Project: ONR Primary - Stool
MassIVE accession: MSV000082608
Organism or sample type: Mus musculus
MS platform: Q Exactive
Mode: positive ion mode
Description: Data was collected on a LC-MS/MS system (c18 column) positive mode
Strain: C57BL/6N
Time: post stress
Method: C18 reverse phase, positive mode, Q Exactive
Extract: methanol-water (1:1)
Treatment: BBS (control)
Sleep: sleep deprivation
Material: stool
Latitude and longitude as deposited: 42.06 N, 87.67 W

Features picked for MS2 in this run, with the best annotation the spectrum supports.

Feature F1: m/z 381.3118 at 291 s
69.0702 20 C5H9+
72.0810 46 C4H10N+
83.0857 6 C6H11+
95.0854 12 C7H11+
107.0855 5 C8H11+
109.1012 10 C8H13+
121.1008 5 C9H13+
149.1324 10 C11H17+
151.0757 11 C9H11O2+
159.1170 6 C12H15+
161.1322 6 C12H17+
163.0748 18 C10H11O2+
275.2006 18
292.2260 26 C18H30NO2+ loss of C4H11NO
346.2731 57 C22H36NO2+ loss of H2O + NH3
363.3007 100 C22H39N2O2+ loss of H2O
364.3032 11
381.3116 39 C22H41N2O3+ (precursor)
Assignment: C22H41N2O3+; most likely C22H40N2O3 as [M+H]+. No structure assigned.

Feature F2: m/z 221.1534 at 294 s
81.0700 23 C6H9+
93.0698 22 C7H9+
95.0856 22 C7H11+
105.0701 32 C8H9+
107.0856 30 C8H11+
109.0648 34 C7H9O+
119.0856 39 C9H11+
121.1011 11 C9H13+
123.0804 10 C8H11O+ loss of C6H10O
133.1012 28 C10H13+ loss of C4H8O2
159.1170 10 C12H15+ loss of C2H6O2
161.0966 12 C11H13O+ loss of C3H8O
161.1323 51 C12H17+ loss of C2H4O2
175.1480 32 C13H19+ loss of CH2O2
185.1324 45 C14H17+ loss of 2 H2O
193.1581 10 C13H21O+ loss of CO
203.1428 59 C14H19O+ loss of H2O
221.1539 100 C14H21O2+ (precursor)
Assignment: The ion is C14H21O2+.

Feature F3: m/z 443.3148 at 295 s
81.0698 48 C6H9+
93.0699 27 C7H9+
95.0856 40 C7H11+
99.0441 30 C5H7O2+
101.0597 25 C5H9O2+
105.0700 30 C8H9+
107.0856 47 C8H11+
119.0855 27 C9H11+
121.1008 49 C9H13+
133.1008 36 C10H13+
145.1011 34 C11H13+
147.1167 36 C11H15+
149.0959 29 C10H13O+
159.1166 30 C12H15+
173.0963 27 C12H13O+
173.1326 31 C13H17+
187.1477 28 C14H19+
269.1894 100 C19H25O+
Assignment: The ion is C28H43O4+.

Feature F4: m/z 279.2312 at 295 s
67.0545 75 C5H7+
69.0701 10 C5H9+
79.0543 8 C6H7+
81.0699 98 C6H9+
83.0855 8 C6H11+
93.0698 12 C7H9+
95.0854 100 C7H11+
107.0853 11 C8H11+
109.1011 37 C8H13+
121.1010 13 C9H13+
123.1166 24 C9H15+
131.0852 7 C10H11+
135.1167 10 C10H15+
137.1323 16 C10H17+
149.1323 9 C11H17+
151.1479 6 C11H19+
173.1324 11
279.2313 35 C18H31O2+ (precursor)
Assignment: The ion is C18H31O2+. Class: Fatty Acyls.

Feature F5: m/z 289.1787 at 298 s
93.0700 17 C7H9+
95.0854 26 C7H11+
107.0853 36 C8H11+
119.0857 26 C9H11+
121.1010 42 C9H13+
123.0804 18 C8H11O+
133.1012 23 C10H13+
145.1012 26 C11H13+
147.1168 24 C11H15+
159.1170 31 C12H15+
161.1325 18 C12H17+
199.1480 25 C15H19+ loss of C3H6O3
201.1633 34 C15H21+ loss of C3H4O3
215.1799 20 C16H23+ loss of C2H2O3
225.1634 67 C17H21+ loss of CH2O2 + H2O
243.1748 47 C17H23O+ loss of CH2O2
271.1684 100 C18H23O2+ loss of H2O
289.1797 72 C18H25O3+ (precursor)
Assignment: C18H25O3+; most likely C18H24O3 as [M+H]+. No structure assigned.
